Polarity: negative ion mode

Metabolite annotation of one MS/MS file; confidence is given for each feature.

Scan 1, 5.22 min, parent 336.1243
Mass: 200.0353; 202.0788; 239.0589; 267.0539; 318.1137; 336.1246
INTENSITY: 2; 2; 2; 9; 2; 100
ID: The ion is C20H18NO4-. Estimated probability 1.00.
Peak formulas, by exact mass: 200.0353 C11H6NO3-; 239.0589 C14H9NO3-•; 267.0539 C15H9NO4-•; 318.1137 C20H16NO3- loss of H2O; 336.1246 precursor

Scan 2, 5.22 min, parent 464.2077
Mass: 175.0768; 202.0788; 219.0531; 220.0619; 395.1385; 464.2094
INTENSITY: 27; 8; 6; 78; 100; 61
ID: Likely formula C27H31NO6 ([M-H]-, ion C27H30NO6-). Estimated probability 0.81.
Peak formulas, by exact mass: 175.0768 C11H11O2-; 220.0619 C11H10NO4-; 395.1385 C22H21NO6-•; 464.2094 precursor

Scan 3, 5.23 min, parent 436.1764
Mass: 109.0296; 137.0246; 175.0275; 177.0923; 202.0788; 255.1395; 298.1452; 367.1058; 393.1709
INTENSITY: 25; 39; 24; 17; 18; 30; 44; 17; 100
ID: Best ion formula, uncertain: C25H26NO6-. Estimated probability 0.74.
Peak formulas, by exact mass: 109.0296 C6H5O2-; 137.0246 C7H5O3-; 175.0275 C9H5NO3-•; 177.0923 C11H13O2-; 255.1395 C17H19O2-; 298.1452 C18H20NO3-; 367.1058 C20H17NO6-•; 393.1709 C24H25O5- loss of HNCO

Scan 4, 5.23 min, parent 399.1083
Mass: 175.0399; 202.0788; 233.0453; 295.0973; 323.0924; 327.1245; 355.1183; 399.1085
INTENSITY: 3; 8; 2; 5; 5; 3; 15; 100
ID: Likely formula C21H20O8 ([M-H]-, ion C21H19O8-). Estimated probability 0.96.
Peak formulas, by exact mass: 175.0399 C10H7O3-; 233.0453 C12H9O5-; 295.0973 C18H15O4-; 323.0924 C19H15O5- loss of C2H4O3; 327.1245 C19H19O5- loss of C2O3; 355.1183 C20H19O6- loss of CO2; 399.1085 precursor

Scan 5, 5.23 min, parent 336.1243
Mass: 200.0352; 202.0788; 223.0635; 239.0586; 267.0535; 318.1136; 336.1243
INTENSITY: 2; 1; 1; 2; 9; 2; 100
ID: The ion is C20H18NO4-. Estimated probability 1.00.
Peak formulas, by exact mass: 200.0352 C11H6NO3-; 223.0635 C14H9NO2-•; 239.0586 C14H9NO3-•; 267.0535 C15H9NO4-•; 318.1136 C20H16NO3- loss of H2O; 336.1243 precursor

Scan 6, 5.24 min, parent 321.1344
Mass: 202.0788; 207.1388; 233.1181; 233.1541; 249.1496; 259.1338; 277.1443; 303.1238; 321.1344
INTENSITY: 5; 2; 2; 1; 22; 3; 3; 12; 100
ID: Likely formula C17H22O6 ([M-H]-, ion C17H21O6-). Estimated probability 0.98.
Peak formulas, by exact mass: 207.1388 C13H19O2-; 233.1181 C14H17O3- loss of C3H4O3; 233.1541 C15H21O2- loss of C2O4; 249.1496 C15H21O3- loss of C2O3; 259.1338 C16H19O3- loss of CH2O3; 277.1443 C16H21O4- loss of CO2; 303.1238 C17H19O5- loss of H2O; 321.1344 precursor

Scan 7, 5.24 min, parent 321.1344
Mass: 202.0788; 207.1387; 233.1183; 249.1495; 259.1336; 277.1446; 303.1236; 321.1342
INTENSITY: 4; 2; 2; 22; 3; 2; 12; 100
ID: Likely formula C17H22O6 ([M-H]-, ion C17H21O6-). Estimated probability 0.98.
Peak formulas, by exact mass: 207.1387 C13H19O2-; 233.1183 C14H17O3- loss of C3H4O3; 249.1495 C15H21O3- loss of C2O3; 259.1336 C16H19O3- loss of CH2O3; 277.1446 C16H21O4- loss of CO2; 303.1236 C17H19O5- loss of H2O; 321.1342 precursor

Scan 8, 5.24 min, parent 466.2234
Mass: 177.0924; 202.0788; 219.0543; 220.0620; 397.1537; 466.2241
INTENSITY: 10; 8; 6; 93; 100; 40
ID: Best ion formula, uncertain: C27H32NO6-. Estimated probability 0.90.
Peak formulas, by exact mass: 177.0924 C11H13O2-; 220.0620 C11H10NO4-; 397.1537 C22H23NO6-•; 466.2241 precursor

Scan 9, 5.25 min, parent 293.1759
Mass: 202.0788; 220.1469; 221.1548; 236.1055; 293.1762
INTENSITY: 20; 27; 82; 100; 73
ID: Likely formula C17H26O4 ([M-H]-, ion C17H25O4-). Estimated probability 0.98.
Peak formulas, by exact mass: 220.1469 C14H20O2-•; 221.1548 C14H21O2- loss of C3H4O2; 236.1055 C13H16O4-•; 293.1762 precursor
Chance of each structure for C17H26O4 [M-H]-: CC(C)(C)C1=CC(O)(CCC(=O)O)C=C(C(C)(C)C)C1=O (0.36); CCOC(=O)C1=CC(O)(C(C)(C)C)C(=O)C(C(C)(C)C)=C1 (0.04); (3,5-ditert-butyl-4-hydroxyphenyl) 3-hydroxypropanoate, CC(C)(C)c1cc(OC(=O)CCO)cc(C(C)(C)C)c1O (0.04); not listed (0.56)

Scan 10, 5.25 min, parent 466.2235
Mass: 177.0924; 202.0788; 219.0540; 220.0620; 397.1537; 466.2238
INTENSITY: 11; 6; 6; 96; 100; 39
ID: Best ion formula, uncertain: C27H32NO6-. Estimated probability 0.90.
Peak formulas, by exact mass: 177.0924 C11H13O2-; 220.0620 C11H10NO4-; 397.1537 C22H23NO6-•; 466.2238 precursor

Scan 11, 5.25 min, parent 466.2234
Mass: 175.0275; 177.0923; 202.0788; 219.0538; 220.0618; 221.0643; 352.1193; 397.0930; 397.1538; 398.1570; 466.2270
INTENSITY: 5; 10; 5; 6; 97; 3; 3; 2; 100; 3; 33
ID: Best ion formula, uncertain: C27H32NO6-. Estimated probability 0.90.
Peak formulas, by exact mass: 177.0923 C11H13O2-; 220.0618 C11H10NO4-; 397.1538 C22H23NO6-•; 466.2270 precursor

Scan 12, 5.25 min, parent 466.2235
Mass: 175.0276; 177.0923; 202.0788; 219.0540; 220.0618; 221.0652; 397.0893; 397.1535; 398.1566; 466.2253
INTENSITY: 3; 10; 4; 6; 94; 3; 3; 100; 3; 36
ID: Best ion formula, uncertain: C27H32NO6-. Estimated probability 0.90.
Peak formulas, by exact mass: 177.0923 C11H13O2-; 220.0618 C11H10NO4-; 397.1535 C22H23NO6-•; 466.2253 precursor

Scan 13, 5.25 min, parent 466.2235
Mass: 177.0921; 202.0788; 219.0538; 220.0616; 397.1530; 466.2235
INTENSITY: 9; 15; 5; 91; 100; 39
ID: Best ion formula, uncertain: C27H32NO6-. Estimated probability 0.90.
Peak formulas, by exact mass: 177.0921 C11H13O2-; 220.0616 C11H10NO4-; 397.1530 C22H23NO6-•; 466.2235 precursor

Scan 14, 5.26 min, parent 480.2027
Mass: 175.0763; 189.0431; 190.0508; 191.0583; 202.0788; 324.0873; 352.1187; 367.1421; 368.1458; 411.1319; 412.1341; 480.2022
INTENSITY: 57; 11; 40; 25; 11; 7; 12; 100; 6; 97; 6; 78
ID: Likely formula C27H31NO7 ([M-H]-, ion C27H30NO7-). Estimated probability 0.92.
Peak formulas, by exact mass: 175.0763 C11H11O2-; 189.0431 C10H7NO3-•; 190.0508 C10H8NO3-; 191.0583 C10H9NO3-•; 324.0873 C18H14NO5-; 352.1187 C20H18NO5-; 367.1421 C21H21NO5-•; 411.1319 C22H21NO7-•; 480.2022 precursor

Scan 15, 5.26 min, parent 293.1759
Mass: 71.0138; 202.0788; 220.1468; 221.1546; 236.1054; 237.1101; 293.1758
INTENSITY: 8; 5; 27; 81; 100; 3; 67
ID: Likely formula C17H26O4 ([M-H]-, ion C17H25O4-). Estimated probability 0.99.
Peak formulas, by exact mass: 71.0138 C3H3O2-; 220.1468 C14H20O2-•; 221.1546 C14H21O2- loss of C3H4O2; 236.1054 C13H16O4-•; 293.1758 precursor
Chance of each structure for C17H26O4 [M-H]-: CC(C)(C)C1=CC(O)(CCC(=O)O)C=C(C(C)(C)C)C1=O (0.37); CCOC(=O)C1=CC(O)(C(C)(C)C)C(=O)C(C(C)(C)C)=C1 (0.04); (3,5-ditert-butyl-4-hydroxyphenyl) 3-hydroxypropanoate, CC(C)(C)c1cc(OC(=O)CCO)cc(C(C)(C)C)c1O (0.04); not listed (0.55)

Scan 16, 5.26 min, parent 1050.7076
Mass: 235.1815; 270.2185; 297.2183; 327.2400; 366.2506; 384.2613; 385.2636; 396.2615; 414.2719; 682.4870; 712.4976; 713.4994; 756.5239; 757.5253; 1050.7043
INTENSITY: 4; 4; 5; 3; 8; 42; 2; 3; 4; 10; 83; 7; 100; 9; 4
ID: Unassigned.

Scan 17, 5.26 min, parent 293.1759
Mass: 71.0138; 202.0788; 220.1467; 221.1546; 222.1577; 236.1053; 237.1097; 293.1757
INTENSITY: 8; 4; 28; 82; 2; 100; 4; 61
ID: Level 4: C17H25O4-.
Peak formulas, by exact mass: 71.0138 C3H3O2-; 220.1467 C14H20O2-•; 221.1546 C14H21O2- loss of C3H4O2; 236.1053 C13H16O4-•; 293.1757 precursor

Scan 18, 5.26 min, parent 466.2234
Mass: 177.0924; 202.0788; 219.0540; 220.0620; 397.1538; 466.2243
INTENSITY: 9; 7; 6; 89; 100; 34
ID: Best ion formula, uncertain: C27H32NO6-. Estimated probability 0.90.
Peak formulas, by exact mass: 177.0924 C11H13O2-; 220.0620 C11H10NO4-; 397.1538 C22H23NO6-•; 466.2243 precursor

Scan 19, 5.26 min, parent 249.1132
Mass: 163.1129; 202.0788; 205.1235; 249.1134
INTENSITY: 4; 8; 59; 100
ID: Likely formula C14H18O4 ([M-H]-, ion C14H17O4-). Estimated probability 1.00.
Peak formulas, by exact mass: 163.1129 C11H15O- loss of C3H2O3; 205.1235 C13H17O2- loss of CO2; 249.1134 precursor
Chance of each structure for C14H18O4 [M-H]-: 2-[(E)-hept-1-enyl]-4,6-dihydroxybenzoic acid, CCCCCC=Cc1cc(O)cc(O)c1C(=O)O (0.07); Penicisimpin B, CCCCCC1Cc2cc(O)cc(O)c2C(=O)O1 (0.03); not listed (0.90)

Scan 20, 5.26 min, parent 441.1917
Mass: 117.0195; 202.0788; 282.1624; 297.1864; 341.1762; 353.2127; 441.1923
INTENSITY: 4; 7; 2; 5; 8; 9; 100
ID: The ion is C25H29O7-. Estimated probability 1.00.
Peak formulas, by exact mass: 117.0195 C4H5O4-; 282.1624 C19H22O2-•; 297.1864 C20H25O2-; 341.1762 C21H25O4-; 353.2127 C23H29O3- loss of C2O4; 441.1923 precursor
